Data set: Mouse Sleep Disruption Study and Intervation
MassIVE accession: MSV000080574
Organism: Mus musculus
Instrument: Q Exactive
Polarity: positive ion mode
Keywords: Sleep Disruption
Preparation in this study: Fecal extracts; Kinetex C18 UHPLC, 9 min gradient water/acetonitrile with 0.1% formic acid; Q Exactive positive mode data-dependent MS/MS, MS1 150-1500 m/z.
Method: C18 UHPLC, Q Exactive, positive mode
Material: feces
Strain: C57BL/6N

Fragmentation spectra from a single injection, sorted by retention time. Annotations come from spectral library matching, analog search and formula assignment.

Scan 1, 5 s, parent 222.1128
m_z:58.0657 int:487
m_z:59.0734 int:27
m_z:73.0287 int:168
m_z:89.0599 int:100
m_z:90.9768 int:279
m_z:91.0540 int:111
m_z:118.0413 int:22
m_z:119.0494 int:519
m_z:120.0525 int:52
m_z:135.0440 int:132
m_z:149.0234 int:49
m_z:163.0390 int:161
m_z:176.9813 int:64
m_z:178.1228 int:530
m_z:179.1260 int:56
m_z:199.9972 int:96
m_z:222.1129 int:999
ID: The ion is C12H16NO3+.
Peaks: m/z 222.1129 C12H16NO3+ precursor; m/z 178.1228 C11H16NO+; m/z 163.0390 C9H7O3+; m/z 149.0234 C8H5O3+; m/z 135.0440 C8H7O2+; m/z 119.0494 C8H7O+; m/z 91.0540 C7H7+; m/z 73.0287 C3H5O2+; m/z 58.0657 C3H8N+
Chance of each structure for C12H16NO3 [M]+: C[N+](C)(C)CC(=O)c1ccc(C(=O)O)cc1 (in silico): 0.09; C[N+](C)(C)C(C(=O)O)C(=O)c1ccccc1 (in silico): 0.07; none of these: 0.84

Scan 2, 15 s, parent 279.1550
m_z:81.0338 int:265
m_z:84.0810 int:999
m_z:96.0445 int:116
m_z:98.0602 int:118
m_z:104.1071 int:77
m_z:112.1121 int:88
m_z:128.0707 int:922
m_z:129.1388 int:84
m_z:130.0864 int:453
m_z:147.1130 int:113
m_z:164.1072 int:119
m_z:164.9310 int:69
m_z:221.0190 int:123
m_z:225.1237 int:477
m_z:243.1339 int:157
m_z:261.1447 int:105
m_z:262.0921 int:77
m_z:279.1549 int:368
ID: Likely formula C11H22N2O6 ([M+H]+, ion C11H23N2O6+). Likely class: Carboxylic acids and derivatives.
Peaks: m/z 279.1549 C11H23N2O6+ precursor; m/z 261.1447 C11H21N2O5+; m/z 243.1339 C11H19N2O4+; m/z 225.1237 C11H17N2O3+; m/z 164.1072 C10H14NO+; m/z 147.1130 C6H15N2O2+; m/z 130.0864 C6H12NO2+; m/z 129.1388 C7H17N2+; m/z 128.0707 C6H10NO2+; m/z 112.1121 C7H14N+; m/z 104.1071 C5H14NO+; m/z 98.0602 C5H8NO+; m/z 96.0445 C5H6NO+; m/z 84.0810 C5H10N+; m/z 81.0338 C5H5O+
Chance of each structure for C11H22N2O6 [M+H]+: NC(CCCCNCC(=O)C(O)C(O)CO)C(=O)O: 0.40; NC(CCCCNCC1(O)OCC(O)C1O)C(=O)O: 0.23; none of these: 0.37

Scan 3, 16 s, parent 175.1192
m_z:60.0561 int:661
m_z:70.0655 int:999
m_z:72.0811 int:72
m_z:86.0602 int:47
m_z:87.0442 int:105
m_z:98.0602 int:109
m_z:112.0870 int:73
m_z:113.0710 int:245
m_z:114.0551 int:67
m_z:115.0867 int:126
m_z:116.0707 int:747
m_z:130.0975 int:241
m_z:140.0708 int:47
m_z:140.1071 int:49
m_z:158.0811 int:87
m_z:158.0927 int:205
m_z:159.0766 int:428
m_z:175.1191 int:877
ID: Tentative: Arginine (C6H14N4O2, [M+H]+), NC(=N)NCCCC(N)C(=O)O, or a close isomer.
Peaks: m/z 175.1191 C6H15N4O2+ precursor; m/z 158.0927 C6H12N3O2+; m/z 130.0975 C5H12N3O+; m/z 116.0707 C5H10NO2+; m/z 115.0867 C5H11N2O+; m/z 113.0710 C5H9N2O+; m/z 112.0870 C5H10N3+; m/z 98.0602 C5H8NO+; m/z 72.0811 C4H10N+; m/z 70.0655 C4H8N+

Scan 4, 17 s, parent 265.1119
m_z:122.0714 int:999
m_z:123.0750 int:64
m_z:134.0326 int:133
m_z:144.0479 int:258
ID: The ion is C12H17N4OS+.
Peaks: m/z 144.0479 C6H10NOS+; m/z 122.0714 C6H8N3+

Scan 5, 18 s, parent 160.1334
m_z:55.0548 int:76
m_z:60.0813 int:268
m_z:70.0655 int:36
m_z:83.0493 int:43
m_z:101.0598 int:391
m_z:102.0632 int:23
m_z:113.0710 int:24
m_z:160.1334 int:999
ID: The ion is C8H18NO2+.
Peaks: m/z 160.1334 C8H18NO2+ precursor; m/z 101.0598 C5H9O2+; m/z 83.0493 C5H7O+; m/z 70.0655 C4H8N+; m/z 60.0813 C3H10N+; m/z 55.0548 C4H7+

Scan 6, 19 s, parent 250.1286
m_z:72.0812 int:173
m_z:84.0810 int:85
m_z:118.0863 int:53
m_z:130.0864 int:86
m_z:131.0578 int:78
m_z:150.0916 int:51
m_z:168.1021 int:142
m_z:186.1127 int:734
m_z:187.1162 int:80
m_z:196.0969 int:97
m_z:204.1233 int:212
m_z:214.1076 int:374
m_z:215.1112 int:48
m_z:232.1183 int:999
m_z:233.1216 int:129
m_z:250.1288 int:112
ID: Likely formula C10H19NO6 ([M+H]+, ion C10H20NO6+).
Peaks: m/z 250.1288 C10H20NO6+ precursor; m/z 232.1183 C10H18NO5+; m/z 214.1076 C10H16NO4+; m/z 204.1233 C9H18NO4+; m/z 196.0969 C10H14NO3+; m/z 186.1127 C9H16NO3+; m/z 168.1021 C9H14NO2+; m/z 150.0916 C9H12NO+; m/z 130.0864 C6H12NO2+; m/z 118.0863 C5H12NO2+; m/z 84.0810 C5H10N+; m/z 72.0812 C4H10N+
Chance of each structure for C10H19NO6 [M+H]+: CC(C)C(NCC1(O)OCC(O)C1O)C(=O)O (in silico): 0.14; CC(C)C(NCC(=O)C(O)C(O)CO)C(=O)O: 0.13; O=C(O)CCCCNCC1(O)OCC(O)C1O: 0.04; none of these: 0.69

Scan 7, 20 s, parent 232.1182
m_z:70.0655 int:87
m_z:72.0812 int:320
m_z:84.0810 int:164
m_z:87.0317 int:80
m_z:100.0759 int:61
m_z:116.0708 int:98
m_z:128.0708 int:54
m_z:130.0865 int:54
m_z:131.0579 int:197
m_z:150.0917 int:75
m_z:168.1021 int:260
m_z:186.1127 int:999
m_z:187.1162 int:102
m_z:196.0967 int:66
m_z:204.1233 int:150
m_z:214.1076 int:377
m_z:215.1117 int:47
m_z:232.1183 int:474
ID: The ion is C10H18NO5+.
Peaks: m/z 232.1183 C10H18NO5+ precursor; m/z 214.1076 C10H16NO4+; m/z 204.1233 C9H18NO4+; m/z 196.0967 C10H14NO3+; m/z 186.1127 C9H16NO3+; m/z 168.1021 C9H14NO2+; m/z 150.0917 C9H12NO+; m/z 130.0865 C6H12NO2+; m/z 128.0708 C6H10NO2+; m/z 116.0708 C5H10NO2+; m/z 100.0759 C5H10NO+; m/z 84.0810 C5H10N+; m/z 72.0812 C4H10N+; m/z 70.0655 C4H8N+

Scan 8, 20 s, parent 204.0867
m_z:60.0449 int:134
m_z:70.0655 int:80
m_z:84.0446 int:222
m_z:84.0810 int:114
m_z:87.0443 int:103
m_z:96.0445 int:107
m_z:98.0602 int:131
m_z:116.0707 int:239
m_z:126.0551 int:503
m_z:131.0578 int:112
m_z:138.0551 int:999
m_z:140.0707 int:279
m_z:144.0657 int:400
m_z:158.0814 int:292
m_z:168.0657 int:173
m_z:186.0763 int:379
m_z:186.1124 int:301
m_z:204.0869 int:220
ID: The ion is C8H14NO5+. May be an in-source fragment.
Peaks: m/z 204.0869 C8H14NO5+ precursor; m/z 186.0763 C8H12NO4+; m/z 168.0657 C8H10NO3+; m/z 158.0814 C7H12NO3+; m/z 144.0657 C6H10NO3+; m/z 140.0707 C7H10NO2+; m/z 138.0551 C7H8NO2+; m/z 126.0551 C6H8NO2+; m/z 116.0707 C5H10NO2+; m/z 98.0602 C5H8NO+; m/z 96.0445 C5H6NO+; m/z 87.0443 C4H7O2+; m/z 84.0810 C5H10N+; m/z 84.0446 C4H6NO+; m/z 70.0655 C4H8N+; m/z 60.0449 C2H6NO+

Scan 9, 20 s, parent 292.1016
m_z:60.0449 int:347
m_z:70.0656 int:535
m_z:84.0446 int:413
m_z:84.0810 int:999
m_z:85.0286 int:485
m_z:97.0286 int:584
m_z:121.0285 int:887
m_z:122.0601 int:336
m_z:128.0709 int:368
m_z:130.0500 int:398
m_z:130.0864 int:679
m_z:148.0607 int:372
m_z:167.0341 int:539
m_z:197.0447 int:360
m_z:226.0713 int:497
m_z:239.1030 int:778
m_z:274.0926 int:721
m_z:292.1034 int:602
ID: The ion is C11H18NO8+.
Peaks: m/z 292.1034 C11H18NO8+ precursor; m/z 274.0926 C11H16NO7+; m/z 226.0713 C10H12NO5+; m/z 197.0447 C9H9O5+; m/z 167.0341 C8H7O4+; m/z 148.0607 C5H10NO4+; m/z 130.0864 C6H12NO2+; m/z 130.0500 C5H8NO3+; m/z 128.0709 C6H10NO2+; m/z 122.0601 C7H8NO+; m/z 121.0285 C7H5O2+; m/z 97.0286 C5H5O2+; m/z 85.0286 C4H5O2+; m/z 84.0810 C5H10N+; m/z 84.0446 C4H6NO+; m/z 70.0656 C4H8N+; m/z 60.0449 C2H6NO+

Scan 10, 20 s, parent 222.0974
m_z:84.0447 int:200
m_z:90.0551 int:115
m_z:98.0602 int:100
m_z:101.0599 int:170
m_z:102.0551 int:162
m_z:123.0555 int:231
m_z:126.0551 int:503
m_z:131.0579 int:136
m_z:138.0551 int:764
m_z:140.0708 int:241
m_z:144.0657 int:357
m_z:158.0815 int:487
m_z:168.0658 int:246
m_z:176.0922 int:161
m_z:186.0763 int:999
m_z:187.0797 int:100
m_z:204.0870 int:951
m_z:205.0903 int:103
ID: Likely formula C8H15NO6 ([M+H]+, ion C8H16NO6+). Likely class: Organooxygen compounds.
Peaks: m/z 204.0870 C8H14NO5+; m/z 186.0763 C8H12NO4+; m/z 176.0922 C7H14NO4+; m/z 168.0658 C8H10NO3+; m/z 158.0815 C7H12NO3+; m/z 144.0657 C6H10NO3+; m/z 140.0708 C7H10NO2+; m/z 138.0551 C7H8NO2+; m/z 126.0551 C6H8NO2+; m/z 102.0551 C4H8NO2+; m/z 101.0599 C5H9O2+; m/z 98.0602 C5H8NO+; m/z 90.0551 C3H8NO2+; m/z 84.0447 C4H6NO+
Chance of each structure for C8H15NO6 [M+H]+: N-Acetyl-D-Mannosamine, CC(=O)NC(C=O)C(O)C(O)C(O)CO: 0.11; N-acetylglucosamine, CC(=O)NC1C(O)OC(CO)C(O)C1O: 0.10; CN(C=O)C1C(O)OC(CO)C(O)C1O: 0.04; none of these: 0.75

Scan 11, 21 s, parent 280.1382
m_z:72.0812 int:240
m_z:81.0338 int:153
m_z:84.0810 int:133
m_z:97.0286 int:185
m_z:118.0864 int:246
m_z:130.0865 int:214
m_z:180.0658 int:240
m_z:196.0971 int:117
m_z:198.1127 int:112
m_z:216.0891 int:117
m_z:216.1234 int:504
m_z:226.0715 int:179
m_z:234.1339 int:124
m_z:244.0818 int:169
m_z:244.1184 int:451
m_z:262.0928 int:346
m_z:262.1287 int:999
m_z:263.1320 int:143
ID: Likely formula C11H21NO7 ([M+H]+, ion C11H22NO7+). Likely class: Carboxylic acids and derivatives.
Peaks: m/z 262.1287 C11H20NO6+; m/z 244.1184 C11H18NO5+; m/z 234.1339 C10H20NO5+; m/z 216.1234 C10H18NO4+; m/z 198.1127 C10H16NO3+; m/z 196.0971 C10H14NO3+; m/z 180.0658 C9H10NO3+; m/z 130.0865 C6H12NO2+; m/z 118.0864 C5H12NO2+; m/z 97.0286 C5H5O2+; m/z 84.0810 C5H10N+; m/z 81.0338 C5H5O+; m/z 72.0812 C4H10N+
Chance of each structure for C11H21NO7 [M+H]+: N-(1-Deoxy-1-fructosyl)valine, CC(C)C(NCC1(O)OC(CO)C(O)C1O)C(=O)O: 0.15; CC(C)C(NCC(=O)C(O)C(O)C(O)CO)C(=O)O: 0.08; N-(1-deoxy-fructopyranos-1-yl)-valine betaine, CC(C)C(NCC1(O)OCC(O)C(O)C1O)C(=O)O: 0.07; none of these: 0.70

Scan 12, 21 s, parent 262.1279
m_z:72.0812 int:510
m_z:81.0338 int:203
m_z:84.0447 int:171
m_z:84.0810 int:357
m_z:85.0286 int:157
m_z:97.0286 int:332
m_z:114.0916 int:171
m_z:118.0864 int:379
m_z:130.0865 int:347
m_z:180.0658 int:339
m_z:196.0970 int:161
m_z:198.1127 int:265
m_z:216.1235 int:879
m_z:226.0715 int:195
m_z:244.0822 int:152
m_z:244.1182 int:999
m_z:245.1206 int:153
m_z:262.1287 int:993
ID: The ion is C11H20NO6+.
Peaks: m/z 262.1287 C11H20NO6+ precursor; m/z 244.1182 C11H18NO5+; m/z 216.1235 C10H18NO4+; m/z 198.1127 C10H16NO3+; m/z 196.0970 C10H14NO3+; m/z 180.0658 C9H10NO3+; m/z 130.0865 C6H12NO2+; m/z 118.0864 C5H12NO2+; m/z 114.0916 C6H12NO+; m/z 97.0286 C5H5O2+; m/z 85.0286 C4H5O2+; m/z 84.0810 C5H10N+; m/z 84.0447 C4H6NO+; m/z 81.0338 C5H5O+; m/z 72.0812 C4H10N+

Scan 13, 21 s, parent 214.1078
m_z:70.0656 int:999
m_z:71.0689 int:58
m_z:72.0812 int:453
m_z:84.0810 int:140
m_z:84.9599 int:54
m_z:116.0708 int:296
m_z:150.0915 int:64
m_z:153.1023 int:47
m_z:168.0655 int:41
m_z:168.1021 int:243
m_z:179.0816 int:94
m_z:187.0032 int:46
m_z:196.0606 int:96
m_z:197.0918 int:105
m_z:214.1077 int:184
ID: Likely formula C10H15NO4 ([M+H]+, ion C10H16NO4+). Likely class: Carboxylic acids and derivatives.
Peaks: m/z 214.1077 C10H16NO4+ precursor; m/z 168.1021 C9H14NO2+; m/z 168.0655 C8H10NO3+; m/z 150.0915 C9H12NO+; m/z 116.0708 C5H10NO2+; m/z 84.0810 C5H10N+; m/z 72.0812 C4H10N+; m/z 70.0656 C4H8N+

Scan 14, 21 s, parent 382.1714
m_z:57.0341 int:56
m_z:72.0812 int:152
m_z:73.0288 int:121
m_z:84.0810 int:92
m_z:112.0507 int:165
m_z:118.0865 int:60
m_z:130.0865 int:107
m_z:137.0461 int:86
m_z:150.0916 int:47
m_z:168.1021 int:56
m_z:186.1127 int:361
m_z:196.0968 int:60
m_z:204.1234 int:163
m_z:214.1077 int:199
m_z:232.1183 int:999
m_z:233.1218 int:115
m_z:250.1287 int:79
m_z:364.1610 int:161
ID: Likely formula C15H27NO10 ([M+H]+, ion C15H28NO10+).
Peaks: m/z 364.1610 C15H26NO9+; m/z 250.1287 C10H20NO6+; m/z 232.1183 C10H18NO5+; m/z 214.1077 C10H16NO4+; m/z 204.1234 C9H18NO4+; m/z 196.0968 C10H14NO3+; m/z 186.1127 C9H16NO3+; m/z 168.1021 C9H14NO2+; m/z 150.0916 C9H12NO+; m/z 130.0865 C6H12NO2+; m/z 118.0865 C5H12NO2+; m/z 84.0810 C5H10N+; m/z 73.0288 C3H5O2+; m/z 72.0812 C4H10N+; m/z 57.0341 C3H5O+

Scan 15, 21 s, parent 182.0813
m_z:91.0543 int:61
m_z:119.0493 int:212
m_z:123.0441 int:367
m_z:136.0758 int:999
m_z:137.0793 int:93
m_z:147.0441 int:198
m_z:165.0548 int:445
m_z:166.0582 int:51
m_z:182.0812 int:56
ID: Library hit: Tyrosine; C9H11NO3; [M+H]+; NC(Cc1ccc(O)cc1)C(=O)O.
Peaks: m/z 182.0812 C9H12NO3+ precursor; m/z 165.0548 C9H9O3+; m/z 147.0441 C9H7O2+; m/z 136.0758 C8H10NO+; m/z 123.0441 C7H7O2+; m/z 119.0493 C8H7O+; m/z 91.0543 C7H7+

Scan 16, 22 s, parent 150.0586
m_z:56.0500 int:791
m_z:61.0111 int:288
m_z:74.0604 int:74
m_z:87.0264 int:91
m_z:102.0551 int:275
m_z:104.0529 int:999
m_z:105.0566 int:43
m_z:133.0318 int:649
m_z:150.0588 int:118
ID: Methionine, C5H11NO2S, [M+H]+, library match (level 2). SMILES CSCCC(N)C(=O)O.
Peaks: m/z 150.0588 C5H12NO2S+ precursor; m/z 133.0318 C5H9O2S+; m/z 104.0529 C4H10NS+; m/z 102.0551 C4H8NO2+; m/z 87.0264 C4H7S+; m/z 74.0604 C3H8NO+; m/z 61.0111 C2H5S+; m/z 56.0500 C3H6N+

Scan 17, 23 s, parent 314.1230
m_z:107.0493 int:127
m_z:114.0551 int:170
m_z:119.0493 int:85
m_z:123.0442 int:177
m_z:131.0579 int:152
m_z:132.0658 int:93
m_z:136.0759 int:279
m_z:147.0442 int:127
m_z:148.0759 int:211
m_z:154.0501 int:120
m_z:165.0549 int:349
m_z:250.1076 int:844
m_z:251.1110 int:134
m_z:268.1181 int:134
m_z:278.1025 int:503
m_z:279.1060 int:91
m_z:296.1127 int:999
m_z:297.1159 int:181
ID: Likely formula C14H19NO7 ([M+H]+, ion C14H20NO7+). Likely class: Carboxylic acids and derivatives.
Peaks: m/z 296.1127 C14H18NO6+; m/z 278.1025 C14H16NO5+; m/z 268.1181 C13H18NO5+; m/z 250.1076 C13H16NO4+; m/z 165.0549 C9H9O3+; m/z 154.0501 C7H8NO3+; m/z 148.0759 C9H10NO+; m/z 147.0442 C9H7O2+; m/z 136.0759 C8H10NO+; m/z 132.0658 C5H10NO3+; m/z 123.0442 C7H7O2+; m/z 119.0493 C8H7O+; m/z 114.0551 C5H8NO2+; m/z 107.0493 C7H7O+
Chance of each structure for C14H19NO7 [M+H]+: O=C(O)C(Cc1ccc(O)cc1)NCC1(O)OCC(O)C1O (in silico): 0.13; O=C(O)C(Cc1ccc(O)cc1)NCC(=O)C(O)C(O)CO (in silico): 0.06; none of these: 0.81

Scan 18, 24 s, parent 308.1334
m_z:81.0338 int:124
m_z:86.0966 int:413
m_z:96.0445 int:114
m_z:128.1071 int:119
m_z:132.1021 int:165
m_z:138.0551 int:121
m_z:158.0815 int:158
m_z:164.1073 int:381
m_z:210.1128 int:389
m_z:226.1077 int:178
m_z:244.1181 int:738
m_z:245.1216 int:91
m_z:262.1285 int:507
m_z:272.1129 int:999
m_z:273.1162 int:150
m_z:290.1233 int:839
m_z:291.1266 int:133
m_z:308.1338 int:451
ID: Likely formula C12H21NO8 ([M+H]+, ion C12H22NO8+). Likely class: Carboxylic acids and derivatives.
Peaks: m/z 308.1338 C12H22NO8+ precursor; m/z 290.1233 C12H20NO7+; m/z 272.1129 C12H18NO6+; m/z 262.1285 C11H20NO6+; m/z 244.1181 C11H18NO5+; m/z 226.1077 C11H16NO4+; m/z 210.1128 C11H16NO3+; m/z 164.1073 C10H14NO+; m/z 158.0815 C7H12NO3+; m/z 138.0551 C7H8NO2+; m/z 132.1021 C6H14NO2+; m/z 128.1071 C7H14NO+; m/z 96.0445 C5H6NO+; m/z 86.0966 C5H12N+; m/z 81.0338 C5H5O+
Chance of each structure for C12H21NO8 [M+H]+: CC(C)CC(NC(=O)C1OC(O)C(O)C(O)C1O)C(=O)O (in silico): 0.14; CCC(C)C(NC(=O)C1OC(O)C(O)C(O)C1O)C(=O)O (in silico): 0.03; none of these: 0.83

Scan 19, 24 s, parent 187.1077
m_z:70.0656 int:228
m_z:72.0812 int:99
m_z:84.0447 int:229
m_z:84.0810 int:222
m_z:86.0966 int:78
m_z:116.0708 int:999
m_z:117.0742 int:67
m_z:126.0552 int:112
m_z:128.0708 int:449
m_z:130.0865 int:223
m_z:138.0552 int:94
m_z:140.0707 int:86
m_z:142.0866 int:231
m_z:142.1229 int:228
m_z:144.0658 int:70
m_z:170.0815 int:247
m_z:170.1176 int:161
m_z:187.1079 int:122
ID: The ion is C8H15N2O3+.
Peaks: m/z 187.1079 C8H15N2O3+ precursor; m/z 170.0815 C8H12NO3+; m/z 144.0658 C6H10NO3+; m/z 142.0866 C7H12NO2+; m/z 140.0707 C7H10NO2+; m/z 138.0552 C7H8NO2+; m/z 130.0865 C6H12NO2+; m/z 128.0708 C6H10NO2+; m/z 126.0552 C6H8NO2+; m/z 116.0708 C5H10NO2+; m/z 86.0966 C5H12N+; m/z 84.0810 C5H10N+; m/z 84.0447 C4H6NO+; m/z 72.0812 C4H10N+; m/z 70.0656 C4H8N+

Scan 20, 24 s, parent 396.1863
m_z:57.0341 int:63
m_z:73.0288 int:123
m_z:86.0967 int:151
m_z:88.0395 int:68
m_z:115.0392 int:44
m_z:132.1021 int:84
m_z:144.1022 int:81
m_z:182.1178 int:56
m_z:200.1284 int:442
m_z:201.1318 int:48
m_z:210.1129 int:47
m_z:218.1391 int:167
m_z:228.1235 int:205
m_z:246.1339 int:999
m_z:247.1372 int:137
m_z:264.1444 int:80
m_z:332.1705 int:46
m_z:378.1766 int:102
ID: Tentative composition C16H30NO10+.
Peaks: m/z 378.1766 C16H28NO9+; m/z 332.1705 C15H26NO7+; m/z 264.1444 C11H22NO6+; m/z 246.1339 C11H20NO5+; m/z 228.1235 C11H18NO4+; m/z 218.1391 C10H20NO4+; m/z 210.1129 C11H16NO3+; m/z 200.1284 C10H18NO3+; m/z 182.1178 C10H16NO2+; m/z 144.1022 C7H14NO2+; m/z 132.1021 C6H14NO2+; m/z 115.0392 C5H7O3+; m/z 88.0395 C3H6NO2+; m/z 86.0967 C5H12N+; m/z 73.0288 C3H5O2+; m/z 57.0341 C3H5O+

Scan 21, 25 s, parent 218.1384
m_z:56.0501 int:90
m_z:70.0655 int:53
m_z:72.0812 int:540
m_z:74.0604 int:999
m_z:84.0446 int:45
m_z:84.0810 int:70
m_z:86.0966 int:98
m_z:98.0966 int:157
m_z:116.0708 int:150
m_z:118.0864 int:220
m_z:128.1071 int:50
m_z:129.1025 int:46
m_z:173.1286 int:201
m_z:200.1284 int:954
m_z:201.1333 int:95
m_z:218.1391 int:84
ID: The ion is C10H20NO4+. Likely class: Carboxylic acids and derivatives.
Peaks: m/z 218.1391 C10H20NO4+ precursor; m/z 200.1284 C10H18NO3+; m/z 128.1071 C7H14NO+; m/z 118.0864 C5H12NO2+; m/z 116.0708 C5H10NO2+; m/z 98.0966 C6H12N+; m/z 86.0966 C5H12N+; m/z 84.0810 C5H10N+; m/z 84.0446 C4H6NO+; m/z 74.0604 C3H8NO+; m/z 72.0812 C4H10N+; m/z 70.0655 C4H8N+; m/z 56.0501 C3H6N+

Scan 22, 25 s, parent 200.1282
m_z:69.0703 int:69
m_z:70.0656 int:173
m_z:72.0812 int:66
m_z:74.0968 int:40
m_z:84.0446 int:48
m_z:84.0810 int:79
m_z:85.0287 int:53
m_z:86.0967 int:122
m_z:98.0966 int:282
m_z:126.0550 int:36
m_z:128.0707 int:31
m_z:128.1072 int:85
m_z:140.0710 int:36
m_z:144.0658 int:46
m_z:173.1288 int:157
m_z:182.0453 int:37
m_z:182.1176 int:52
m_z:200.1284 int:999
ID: The ion is C10H18NO3+.
Peaks: m/z 200.1284 C10H18NO3+ precursor; m/z 182.1176 C10H16NO2+; m/z 144.0658 C6H10NO3+; m/z 140.0710 C7H10NO2+; m/z 128.1072 C7H14NO+; m/z 128.0707 C6H10NO2+; m/z 126.0550 C6H8NO2+; m/z 98.0966 C6H12N+; m/z 86.0967 C5H12N+; m/z 85.0287 C4H5O2+; m/z 84.0810 C5H10N+; m/z 84.0446 C4H6NO+; m/z 74.0968 C4H12N+; m/z 72.0812 C4H10N+; m/z 70.0656 C4H8N+; m/z 69.0703 C5H9+

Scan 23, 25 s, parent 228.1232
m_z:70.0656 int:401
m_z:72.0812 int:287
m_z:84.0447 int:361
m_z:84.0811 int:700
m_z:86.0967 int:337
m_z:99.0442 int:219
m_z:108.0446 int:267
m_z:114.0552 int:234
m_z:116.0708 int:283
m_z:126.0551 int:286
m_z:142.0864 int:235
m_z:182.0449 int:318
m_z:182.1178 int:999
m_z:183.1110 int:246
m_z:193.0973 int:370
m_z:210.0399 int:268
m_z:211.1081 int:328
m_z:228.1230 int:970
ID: Tentative composition C11H18NO4+.
Peaks: m/z 228.1230 C11H18NO4+ precursor; m/z 182.1178 C10H16NO2+; m/z 142.0864 C7H12NO2+; m/z 126.0551 C6H8NO2+; m/z 116.0708 C5H10NO2+; m/z 114.0552 C5H8NO2+; m/z 108.0446 C6H6NO+; m/z 99.0442 C5H7O2+; m/z 86.0967 C5H12N+; m/z 84.0811 C5H10N+; m/z 84.0447 C4H6NO+; m/z 72.0812 C4H10N+; m/z 70.0656 C4H8N+

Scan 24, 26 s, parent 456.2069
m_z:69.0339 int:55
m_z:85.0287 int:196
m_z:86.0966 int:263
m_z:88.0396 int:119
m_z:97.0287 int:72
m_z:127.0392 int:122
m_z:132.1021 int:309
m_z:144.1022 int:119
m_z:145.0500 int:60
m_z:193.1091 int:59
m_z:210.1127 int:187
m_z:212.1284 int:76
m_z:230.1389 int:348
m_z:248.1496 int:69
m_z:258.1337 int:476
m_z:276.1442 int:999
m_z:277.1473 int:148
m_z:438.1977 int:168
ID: The ion is C18H34NO12+.
Peaks: m/z 438.1977 C18H32NO11+; m/z 276.1442 C12H22NO6+; m/z 258.1337 C12H20NO5+; m/z 248.1496 C11H22NO5+; m/z 230.1389 C11H20NO4+; m/z 212.1284 C11H18NO3+; m/z 210.1127 C11H16NO3+; m/z 145.0500 C6H9O4+; m/z 144.1022 C7H14NO2+; m/z 132.1021 C6H14NO2+; m/z 127.0392 C6H7O3+; m/z 97.0287 C5H5O2+; m/z 88.0396 C3H6NO2+; m/z 86.0966 C5H12N+; m/z 85.0287 C4H5O2+; m/z 69.0339 C4H5O+

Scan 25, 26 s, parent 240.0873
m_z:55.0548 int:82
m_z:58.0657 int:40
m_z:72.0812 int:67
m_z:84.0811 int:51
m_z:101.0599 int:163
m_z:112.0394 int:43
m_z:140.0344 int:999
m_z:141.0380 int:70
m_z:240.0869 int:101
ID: The ion is C11H14NO5+.
Peaks: m/z 240.0869 C11H14NO5+ precursor; m/z 140.0344 C6H6NO3+; m/z 112.0394 C5H6NO2+; m/z 101.0599 C5H9O2+; m/z 84.0811 C5H10N+; m/z 72.0812 C4H10N+; m/z 58.0657 C3H8N+; m/z 55.0548 C4H7+

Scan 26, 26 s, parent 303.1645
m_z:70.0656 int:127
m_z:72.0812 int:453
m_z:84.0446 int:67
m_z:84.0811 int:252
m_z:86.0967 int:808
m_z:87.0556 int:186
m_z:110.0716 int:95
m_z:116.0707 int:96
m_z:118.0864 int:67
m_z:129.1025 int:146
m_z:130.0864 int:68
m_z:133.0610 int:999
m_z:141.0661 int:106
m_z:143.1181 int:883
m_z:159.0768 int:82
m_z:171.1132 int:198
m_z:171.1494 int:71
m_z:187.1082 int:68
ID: Likely formula C12H22N4O5 ([M+H]+, ion C12H23N4O5+).
Peaks: m/z 187.1082 C8H15N2O3+; m/z 171.1494 C9H19N2O+; m/z 171.1132 C8H15N2O2+; m/z 159.0768 C6H11N2O3+; m/z 143.1181 C7H15N2O+; m/z 141.0661 C6H9N2O2+; m/z 133.0610 C4H9N2O3+; m/z 130.0864 C6H12NO2+; m/z 129.1025 C6H13N2O+; m/z 118.0864 C5H12NO2+; m/z 116.0707 C5H10NO2+; m/z 110.0716 C5H8N3+; m/z 87.0556 C3H7N2O+; m/z 86.0967 C5H12N+; m/z 84.0811 C5H10N+; m/z 84.0446 C4H6NO+; m/z 72.0812 C4H10N+; m/z 70.0656 C4H8N+

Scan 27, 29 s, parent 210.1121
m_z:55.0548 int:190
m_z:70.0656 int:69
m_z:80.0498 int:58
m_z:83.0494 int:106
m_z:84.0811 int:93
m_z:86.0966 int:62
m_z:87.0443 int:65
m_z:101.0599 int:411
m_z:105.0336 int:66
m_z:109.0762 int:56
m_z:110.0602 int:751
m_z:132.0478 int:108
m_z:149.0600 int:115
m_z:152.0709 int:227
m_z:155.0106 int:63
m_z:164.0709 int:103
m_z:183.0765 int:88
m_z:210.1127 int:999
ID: The ion is C11H16NO3+.
Peaks: m/z 210.1127 C11H16NO3+ precursor; m/z 164.0709 C9H10NO2+; m/z 152.0709 C8H10NO2+; m/z 149.0600 C9H9O2+; m/z 110.0602 C6H8NO+; m/z 105.0336 C7H5O+; m/z 101.0599 C5H9O2+; m/z 87.0443 C4H7O2+; m/z 86.0966 C5H12N+; m/z 84.0811 C5H10N+; m/z 83.0494 C5H7O+; m/z 80.0498 C5H6N+; m/z 70.0656 C4H8N+; m/z 55.0548 C4H7+
Chance of each structure for C11H15NO3 [M+H]+: 5-(4-methyl-2-oxo-1-pyridinyl)pentanoic acid, Cc1ccn(CCCCC(=O)O)c(=O)c1: 0.06; 5-(3-methyl-2-oxo-1-pyridinyl)pentanoic acid, Cc1cccn(CCCCC(=O)O)c1=O: 0.04; none of these: 0.90

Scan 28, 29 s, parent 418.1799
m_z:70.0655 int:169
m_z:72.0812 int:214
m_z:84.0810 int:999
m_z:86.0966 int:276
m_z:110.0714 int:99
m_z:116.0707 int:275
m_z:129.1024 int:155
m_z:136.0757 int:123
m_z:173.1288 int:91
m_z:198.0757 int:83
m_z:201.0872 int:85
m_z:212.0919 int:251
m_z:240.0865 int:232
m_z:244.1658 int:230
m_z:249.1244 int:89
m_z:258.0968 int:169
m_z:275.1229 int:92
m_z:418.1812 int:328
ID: Likely formula C17H27N3O9 ([M+H]+, ion C17H28N3O9+).
Peaks: m/z 418.1812 C17H28N3O9+ precursor; m/z 275.1229 C11H19N2O6+; m/z 258.0968 C11H16NO6+; m/z 249.1244 C13H17N2O3+; m/z 244.1658 C11H22N3O3+; m/z 240.0865 C11H14NO5+; m/z 212.0919 C10H14NO4+; m/z 201.0872 C8H13N2O4+; m/z 198.0757 C9H12NO4+; m/z 173.1288 C8H17N2O2+; m/z 136.0757 C8H10NO+; m/z 129.1024 C6H13N2O+; m/z 116.0707 C5H10NO2+; m/z 110.0714 C5H8N3+; m/z 86.0966 C5H12N+; m/z 84.0810 C5H10N+; m/z 72.0812 C4H10N+; m/z 70.0655 C4H8N+

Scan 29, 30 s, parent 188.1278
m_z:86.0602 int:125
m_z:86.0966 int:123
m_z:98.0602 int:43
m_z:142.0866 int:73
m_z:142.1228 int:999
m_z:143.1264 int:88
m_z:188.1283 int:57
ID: Likely formula C9H17NO3 ([M+H]+, ion C9H18NO3+).
Peaks: m/z 188.1283 C9H18NO3+ precursor; m/z 142.1228 C8H16NO+; m/z 142.0866 C7H12NO2+; m/z 98.0602 C5H8NO+; m/z 86.0966 C5H12N+; m/z 86.0602 C4H8NO+
Chance of each structure for C9H17NO3 [M+H]+: 4-methyl-2-(propanoylamino)pentanoic acid, CCC(=O)NC(CC(C)C)C(=O)O: 0.05; 4-methyl-2-(2-oxopropylamino)pentanoic acid, CC(=O)CNC(CC(C)C)C(=O)O: 0.05; 3-methyl-2-(propanoylamino)pentanoic acid, CCC(=O)NC(C(=O)O)C(C)CC (in silico): 0.04; none of these: 0.86
